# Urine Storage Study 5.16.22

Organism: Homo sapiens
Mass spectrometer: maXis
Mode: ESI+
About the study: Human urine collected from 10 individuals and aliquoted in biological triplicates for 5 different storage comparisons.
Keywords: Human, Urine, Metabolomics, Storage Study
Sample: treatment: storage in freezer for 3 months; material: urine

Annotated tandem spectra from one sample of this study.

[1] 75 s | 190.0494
[89.0387 = 7 "C7H5+"; 116.0483 = 26 "C8H6N+ loss of C2H2O3"; 144.0435 = 38 "C9H6NO+ loss of CH2O2"; 145.0462 = 5; 146.0596 = 6; 162.0545 = 100 "C9H8NO2+ loss of CO"; 163.0581 = 9; 188.1066 = 5]
Assignment: Formula C10H7NO3, ion [M+H]+. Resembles Kynurenic acid (O=C(O)c1cc(=O)c2ccccc2[nH]1) but not peak for peak; possibly an isomer. The isomer 1-oxo-1,2-dihydroisoquinoline-3-carboxylic acid (O=C(O)c1cc2ccccc2c(=O)[nH]1) fits about as well.

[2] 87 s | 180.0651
[77.0386 = 33 "C6H5+"; 95.0487 = 18 "C6H7O+ loss of C3H3NO2"; 105.0338 = 100 "C7H5O+ loss of C2H5NO2"; 106.0374 = 8]
Assignment: Composition C9H10NO3+; not identified further. Estimated probability 1.00.

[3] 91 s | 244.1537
[83.0493 = 6 "C5H7O+"; 84.0444 = 17 "C4H6NO+"; 85.0283 = 100 "C4H5O2+"; 105.0335 = 5 "C7H5O+"; 130.0487 = 19 "C5H8NO3+"; 144.1007 = 7 "C7H14NO2+"; 185.0806 = 12 "C9H13O4+ loss of C3H9N"]
Assignment: Lipid: CAR 5:1 (C12H21NO4, [M+H]+).

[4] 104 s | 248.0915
[84.0444 = 15 "C4H6NO+"; 85.0280 = 100 "C4H5O2+"; 86.0309 = 8; 91.0542 = 20 "C7H7+"; 130.0488 = 17 "C5H8NO3+"; 136.0746 = 14 "C8H10NO+"; 144.1002 = 7; 187.0978 = 9; 246.1711 = 4]
Assignment: Likely formula C13H13NO4 ([M+H]+, ion C13H14NO4+). Estimated probability 0.73.

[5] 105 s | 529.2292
[84.0441 = 4 "C4H6NO+"; 129.0651 = 13 "C5H9N2O2+"; 130.0491 = 100 "C5H8NO3+"; 131.0522 = 6; 136.0750 = 14 "C8H10NO+"; 147.0757 = 18 "C5H11N2O3+"; 247.1072 = 6 "C13H15N2O3+"; 248.0914 = 9 "C13H14NO4+"; 265.1179 = 47 "C13H17N2O4+"; 266.1210 = 8]
Assignment: Composition C26H33N4O8+; not identified further. Estimated probability 1.00.
Ranked candidates for C13H16N2O4 [2M+H]+: Phenylacetylglutamine, NC(=O)CCC(NC(=O)Cc1ccccc1)C(=O)O, p=30% | other, p=70%

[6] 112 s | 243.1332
[84.0437 = 59 "C4H6NO+"; 85.0284 = 41 "C4H5O2+"; 129.0650 = 13 "C5H9N2O2+"; 130.0490 = 100 "C5H8NO3+"; 131.0537 = 7; 147.0760 = 7 "C5H11N2O3+ loss of C6H8O"; 149.0627 = 7; 153.0177 = 6; 214.0841 = 11; 229.1098 = 10]
Assignment: Likely formula C11H18N2O4 ([M+H]+, ion C11H19N2O4+). Class: Carboxylic acids and derivatives. Estimated probability 0.95.
Ranked candidates for C11H18N2O4 [M+H]+: 5-amino-2-(hex-2-enoylamino)-5-oxopentanoic acid, CCCC=CC(=O)NC(CCC(N)=O)C(=O)O (in silico), p=19% | other, p=81%

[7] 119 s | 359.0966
[93.0325 = 32 "C6H5O+"; 111.0433 = 55 "C6H7O2+"; 114.0662 = 18; 121.0650 = 12 "C8H9O+"; 139.0754 = 27 "C8H11O2+"; 149.0599 = 12 "C9H9O2+"; 165.0551 = 31 "C9H9O3+"; 167.0671 = 11; 181.0868 = 9; 183.0644 = 100 "C9H11O4+"]
Assignment: Likely formula C15H18O10 ([M+H]+, ion C15H19O10+). Estimated probability 0.97.

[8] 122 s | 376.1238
[85.0268 = 5; 93.0326 = 12 "C6H5O+"; 111.0429 = 49 "C6H7O2+"; 113.0223 = 5 "C5H5O3+"; 137.0216 = 8; 139.0744 = 30 "C8H11O2+"; 159.0277 = 4 "C6H7O5+"; 165.0545 = 25 "C9H9O3+"; 183.0647 = 100 "C9H11O4+"; 184.0671 = 9]
Assignment: Likely formula C15H18O10 ([M+NH4]+, ion C15H22NO10+). Estimated probability 0.98.

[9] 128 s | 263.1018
[85.0284 = 17 "C4H5O2+"; 91.0543 = 16 "C7H7+"; 116.0705 = 15 "C5H10NO2+"; 120.0803 = 51 "C8H10N+"; 130.0637 = 72 "C9H8N+"; 132.0445 = 41 "C8H6NO+"; 157.0755 = 92 "C10H9N2+"; 158.0605 = 100 "C10H8NO+"; 175.0862 = 72 "C10H11N2O+ loss of C3H4O3"; 203.0803 = 11 "C11H11N2O2+ loss of C2H4O2"]
Assignment: Likely formula C13H14N2O4 ([M+H]+, ion C13H15N2O4+). Estimated probability 0.95.
Ranked candidates for C13H14N2O4 [M+H]+: 2-acetamido-3-(2-oxo-1,3-dihydroindol-3-yl)propanoic acid, CC(=O)NC(CC1C(=O)Nc2ccccc21)C(=O)O, p=30% | CC(=O)N1C(C(=O)O)CC2(O)c3ccccc3NC12, p=15% | other, p=55%

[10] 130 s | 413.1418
[136.0612 = 100 "C5H6N5+ protonated adenine"; 137.0637 = 8; 162.0407 = 68 "C6H4N5O+"; 163.0409 = 5; 281.0988 = 25 "C10H13N6O4+ from *n1cnc2c(NC(=O)NC(C(=O)O)C(C)O)ncnc21"]
Assignment: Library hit: N6-Threonylcarbamoyladenosine; C15H20N6O8; [M+H]+; CC(O)C(NC(=O)Nc1ncnc2c1ncn2C1OC(CO)C(O)C1O)C(=O)O.

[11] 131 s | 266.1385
[84.0449 = 17 "C4H6NO+"; 85.0278 = 100 "C4H5O2+"; 91.0532 = 14 "C7H7+"; 105.0331 = 23 "C7H5O+"; 120.0801 = 8 "C8H10N+"; 130.0483 = 15; 131.0677 = 7; 144.1019 = 6 "C7H14NO2+"; 207.0662 = 7; 266.1369 = 10 "C14H20NO4+ (precursor)"]
Assignment: Composition C14H20NO4+; not identified further. Estimated probability 1.00.
Ranked candidates for C14H19NO4 [M+H]+: Benzoyl-carnitine, C[N+](C)(C)CC(CC(=O)[O-])OC(=O)c1ccccc1, p=30% | other, p=70%

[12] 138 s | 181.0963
[105.0355 = 6; 107.0602 = 8 "C6H7N2+ loss of C3H6O2"; 108.0671 = 5; 109.0756 = 9 "C6H9N2+ loss of C3H4O2"; 121.0756 = 14 "C7H9N2+ loss of C2H4O2"; 122.0840 = 16 "C7H10N2+•"; 135.0907 = 100 "C8H11N2+ loss of CH2O2"; 136.0986 = 27 "C8H12N2+•"; 163.0849 = 5; 181.0953 = 17 "C9H13N2O2+ (precursor)"]
Assignment: Composition C9H13N2O2+; not identified further. Estimated probability 0.99.

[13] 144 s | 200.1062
[77.0386 = 5 "C6H5+"; 79.0544 = 13 "C6H7+"; 103.0535 = 21 "C8H7+ loss of C5H7NO"; 105.0452 = 10; 105.0691 = 100 "C8H9+ loss of C5H5NO"; 106.0723 = 6]
Assignment: Composition C13H14NO+; not identified further. Estimated probability 0.99.

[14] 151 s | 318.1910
[83.0851 = 24 "C6H11+"; 85.0283 = 100 "C4H5O2+"; 111.0804 = 25 "C7H11O+"; 139.0744 = 45 "C8H11O2+"; 141.0901 = 15 "C8H13O2+"; 144.1007 = 25 "C7H14NO2+"; 157.0859 = 78 "C8H13O3+"; 175.0963 = 22 "C8H15O4+"; 259.1184 = 12 "C12H19O6+ loss of C3H9N"; 318.1911 = 37 "C15H28NO6+ (precursor)"]
Assignment: Fragments are those of a acylcarnitine. Mass fits CAR 8:1;O2, C15H27NO6, as [M+H]+.

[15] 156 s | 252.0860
[89.0390 = 8 "C7H5+"; 117.0323 = 42 "C8H5O+"; 134.0355 = 10; 145.0275 = 100 "C9H5O2+"; 146.0308 = 12; 149.0588 = 34 "C9H9O2+"; 177.0541 = 64 "C10H9O3+ loss of C2H5NO2"; 178.0560 = 6]
Assignment: Composition C12H14NO5+; not identified further. Estimated probability 0.99.

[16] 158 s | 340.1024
[85.0279 = 10 "C4H5O2+"; 119.0475 = 6; 136.0750 = 14 "C8H10NO+"; 141.0184 = 13 "C6H5O4+"; 146.0594 = 5 "C9H8NO+"; 147.0424 = 15; 148.0757 = 6 "C9H10NO+"; 160.0735 = 7; 164.0700 = 100 "C9H10NO2+"; 165.0726 = 11]
Assignment: Likely formula C15H17NO8 ([M+H]+, ion C15H18NO8+). Estimated probability 0.96.

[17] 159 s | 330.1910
[85.0275 = 84 "C4H5O2+"; 105.0685 = 15; 123.0800 = 100 "C8H11O+"; 137.0589 = 20 "C8H9O2+"; 144.1008 = 28 "C7H14NO2+"; 151.0742 = 72 "C9H11O2+"; 153.0967 = 19; 154.0857 = 21 "C8H12NO2+"; 157.0831 = 18; 330.1882 = 38]
Assignment: Fragments are those of a acylcarnitine. Mass fits CAR 9:2;O2, C16H27NO6, as [M+H]+.

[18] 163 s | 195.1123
[105.0328 = 6 "C7H5O+ loss of C3H10N2O"; 107.0585 = 6; 121.0754 = 14 "C7H9N2+ loss of C3H6O2"; 122.0830 = 15 "C7H10N2+•"; 123.0908 = 24 "C7H11N2+ loss of C3H4O2"; 135.0903 = 8 "C8H11N2+ loss of C2H4O2"; 136.0997 = 6; 149.1069 = 100 "C9H13N2+ loss of CH2O2"; 150.1105 = 10; 177.1012 = 6 "C10H13N2O+ loss of H2O"]
Assignment: Composition C10H15N2O2+; not identified further. Estimated probability 1.00.

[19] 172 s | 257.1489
[83.0596 = 6 "C4H7N2+"; 83.0845 = 5 "C6H11+"; 84.0438 = 38 "C4H6NO+"; 111.0803 = 9 "C7H11O+"; 128.1048 = 4; 129.0652 = 5 "C5H9N2O2+"; 130.0491 = 100 "C5H8NO3+"; 131.0531 = 6; 147.0763 = 15 "C5H11N2O3+"; 169.0757 = 6 "C11H9N2+ loss of CH12O4"]
Assignment: Likely formula C12H20N2O4 ([M+H]+, ion C12H21N2O4+). Class: Carboxylic acids and derivatives. Estimated probability 0.93.
Ranked candidates for C12H20N2O4 [M+H]+: N(2)-[(2E)-3-methylhex-2-enoyl]-glutamine, CCCC(C)=CC(=O)NC(CCC(N)=O)C(=O)O, p=15% | 5-amino-2-(hept-2-enoylamino)-5-oxopentanoic acid, CCCCC=CC(=O)NC(CCC(N)=O)C(=O)O (in silico), p=14% | other, p=71%

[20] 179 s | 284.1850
[85.0282 = 100 "C4H5O2+"; 95.0856 = 20 "C7H11+"; 105.0699 = 12 "C8H9+"; 130.0649 = 11 "C9H8N+"; 134.0980 = 8; 143.0831 = 8; 144.1015 = 19 "C7H14NO2+"; 145.1006 = 9 "C11H13+"; 183.1165 = 14 "C14H15+"; 225.1112 = 9 "C12H17O4+ loss of C3H9N"]
Assignment: Fragments are those of a acylcarnitine. Mass fits CAR 8:2, C15H25NO4, as [M+H]+.

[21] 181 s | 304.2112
[85.0279 = 100 "C4H5O2+"; 125.0949 = 8 "C8H13O+"; 144.1006 = 22 "C7H14NO2+"; 145.0494 = 12 "C6H9O4+"; 145.0988 = 7; 158.0598 = 10; 170.0590 = 7; 227.1282 = 9 "C12H19O4+ loss of C3H11NO"; 245.1335 = 7; 304.2115 = 32 "C15H30NO5+ (precursor)"]
Assignment: CAR 8:0;O, C15H29NO5, [M+H]+; acylcarnitine by its class-specific fragments.

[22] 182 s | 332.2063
[85.0282 = 100 "C4H5O2+"; 97.0999 = 13 "C7H13+"; 109.1002 = 10 "C8H13+"; 125.0954 = 37 "C8H13O+"; 144.1012 = 15 "C7H14NO2+"; 153.0915 = 12 "C9H13O2+"; 171.1016 = 37 "C9H15O3+"; 189.1113 = 25 "C9H17O4+"; 227.1241 = 14; 332.2080 = 31 "C16H30NO6+ (precursor)"]
Assignment: Fragments are those of a acylcarnitine. Mass fits CAR 9:1;O2, C16H29NO6, as [M+H]+. The places of the oxygens and of any double bond are not determined.

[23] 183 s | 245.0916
[115.0537 = 22 "C9H7+"; 130.0650 = 7 "C9H8N+"; 142.0650 = 18 "C10H8N+"; 170.0593 = 100 "C11H8NO+ loss of C2H5NO2"; 171.0625 = 10]
Assignment: Likely formula C13H12N2O3 ([M+H]+, ion C13H13N2O3+). Estimated probability 0.99.
Ranked candidates for C13H12N2O3 [M+H]+: Indolyl-3-acryloylglycine, O=C(O)CNC(=O)C=Cc1c[nH]c2ccccc12, p=30% | 2-[3-(1H-indol-2-yl)prop-2-enoylamino]acetic acid, O=C(O)CNC(=O)C=Cc1cc2ccccc2[nH]1, p=18% | other, p=52%

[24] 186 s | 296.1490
[79.0534 = 6 "C6H7+"; 85.0279 = 74 "C4H5O2+"; 107.0479 = 10 "C7H7O+"; 135.0435 = 100 "C8H7O2+"; 136.0474 = 7; 144.1013 = 8 "C7H14NO2+"; 153.0534 = 21 "C8H9O3+"; 237.0754 = 23 "C12H13O5+ loss of C3H9N"; 296.1458 = 4 "C15H22NO5+ (precursor)"]
Assignment: Composition C15H22NO5+; not identified further. Estimated probability 0.99.

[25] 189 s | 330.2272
[85.0282 = 100 "C4H5O2+"; 107.0857 = 29 "C8H11+"; 109.1001 = 31 "C8H13+"; 133.1015 = 45 "C10H13+"; 139.1110 = 48 "C9H15O+"; 144.0995 = 21; 151.1116 = 25 "C10H15O+"; 167.1057 = 52 "C10H15O2+"; 328.2094 = 33; 330.2283 = 44 "C17H32NO5+ (precursor)"]
Assignment: Composition C17H32NO5+; not identified further. Estimated probability 0.96.

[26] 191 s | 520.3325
[87.0441 = 7 "C4H7O2+"; 89.0594 = 61 "C4H9O2+"; 133.0855 = 100 "C6H13O3+"; 134.0883 = 8; 177.1116 = 28 "C8H17O4+"; 197.0802 = 15; 199.0208 = 12; 221.1359 = 6; 267.1216 = 11; 503.3073 = 15 "C22H47O12+ loss of NH3"]
Assignment: Level 3: C22H46O12 | [M+NH4]+ | undecaethylene glycol or isomer | OCCOCCOCCOCCOCCOCCOCCOCCOCCOCCOCCO

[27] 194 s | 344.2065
[85.0279 = 100 "C4H5O2+"; 135.1159 = 27 "C10H15+"; 137.0957 = 28 "C9H13O+"; 139.1122 = 29 "C9H15O+"; 144.1007 = 38 "C7H14NO2+"; 151.0739 = 41 "C9H11O2+"; 167.1159 = 45; 169.0852 = 52 "C9H13O3+"; 239.1275 = 31 "C13H19O4+"; 342.2265 = 25]
Assignment: acylcarnitine; CAR 10:2;O2; C17H29NO6; [M+H]+.

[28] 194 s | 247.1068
[115.0539 = 25 "C9H7+"; 130.0648 = 60 "C9H8N+"; 131.0662 = 6; 142.0649 = 17 "C10H8N+"; 147.1169 = 6 "C11H15+ loss of C2N2O3"; 170.0596 = 100 "C11H8NO+ loss of C2H7NO2"; 171.0630 = 16]
Assignment: Composition C13H15N2O3+; not identified further. Estimated probability 0.98.

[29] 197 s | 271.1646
[83.0595 = 5 "C4H7N2+"; 84.0441 = 45 "C4H6NO+"; 85.0277 = 14 "C4H5O2+"; 101.0695 = 5; 125.0952 = 7 "C8H13O+"; 129.0655 = 8 "C5H9N2O2+"; 130.0490 = 100 "C5H8NO3+"; 131.0521 = 5; 147.0762 = 10 "C5H11N2O3+"]
Assignment: Likely formula C13H22N2O4 ([M+H]+, ion C13H23N2O4+). Class: Carboxylic acids and derivatives. Estimated probability 0.92.

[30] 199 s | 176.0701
[103.0540 = 13 "C8H7+ loss of C2H3NO2"; 130.0644 = 100 "C9H8N+ loss of CH2O2"; 131.0675 = 10]
Assignment: Likely formula C10H9NO2 ([M+H]+, ion C10H10NO2+). Estimated probability 0.98.
Ranked candidates for C10H9NO2 [M+H]+: Indole-3-acetic acid, O=C(O)Cc1c[nH]c2ccccc12, p=38% | other, p=62%
